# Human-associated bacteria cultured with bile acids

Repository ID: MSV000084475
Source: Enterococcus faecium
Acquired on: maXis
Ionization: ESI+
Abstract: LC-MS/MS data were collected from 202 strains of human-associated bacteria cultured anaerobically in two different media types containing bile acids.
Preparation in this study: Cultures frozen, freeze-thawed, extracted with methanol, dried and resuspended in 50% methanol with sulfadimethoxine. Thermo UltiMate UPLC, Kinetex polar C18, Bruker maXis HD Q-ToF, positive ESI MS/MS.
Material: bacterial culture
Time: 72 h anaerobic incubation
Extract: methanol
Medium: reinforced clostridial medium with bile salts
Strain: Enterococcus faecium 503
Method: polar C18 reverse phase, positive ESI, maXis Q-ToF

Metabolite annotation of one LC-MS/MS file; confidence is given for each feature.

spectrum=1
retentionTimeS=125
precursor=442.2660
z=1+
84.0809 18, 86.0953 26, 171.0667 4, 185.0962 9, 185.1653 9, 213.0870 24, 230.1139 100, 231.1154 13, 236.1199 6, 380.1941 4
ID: C20H36N5O6+; most likely C20H35N5O6 as [M+H]+. No structure assigned.
Fragment ions: m/z 84.0809 C5H10N+ | m/z 171.0667 C9H7N4+ | m/z 185.0962 C13H13O+ | m/z 185.1653 C10H21N2O+ | m/z 213.0870 C9H13N2O4+ | m/z 230.1139 C9H16N3O4+
Candidates for C20H35N5O6 [M+H]+, with the chance of each: CC(C)CC(N)C(=O)NC(C(=O)N1CCCC1C(=O)NC(CC(N)=O)C(=O)O)C(C)C (in silico) 0.09 | CCC(C)C(N)C(=O)NC(C(=O)N1CCCC1C(=O)NC(CC(N)=O)C(=O)O)C(C)C (in silico) 0.06 | none of these 0.85

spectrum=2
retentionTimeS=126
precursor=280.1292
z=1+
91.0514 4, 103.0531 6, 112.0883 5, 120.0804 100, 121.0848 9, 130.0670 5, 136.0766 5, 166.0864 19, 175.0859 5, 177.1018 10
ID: C13H18N3O4+; most likely C13H17N3O4 as [M+H]+. No structure assigned. Class: Carboxylic acids and derivatives.
Fragment ions: m/z 120.0804 C8H10N+ | m/z 136.0766 C8H10NO+ | m/z 166.0864 C9H12NO2+ | m/z 175.0859 C10H11N2O+ | m/z 177.1018 C10H13N2O+

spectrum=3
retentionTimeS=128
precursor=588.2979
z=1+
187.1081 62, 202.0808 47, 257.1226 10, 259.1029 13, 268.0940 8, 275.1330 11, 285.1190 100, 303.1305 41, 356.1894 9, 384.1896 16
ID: C24H42N7O10+; most likely C24H41N7O10 as [M+H]+. No structure assigned. Class: Carboxylic acids and derivatives.
Fragment ions: m/z 187.1081 C8H15N2O3+ | m/z 257.1226 C9H21O8+ | m/z 275.1330 C8H17N7O4+• | m/z 303.1305 C11H19N4O6+
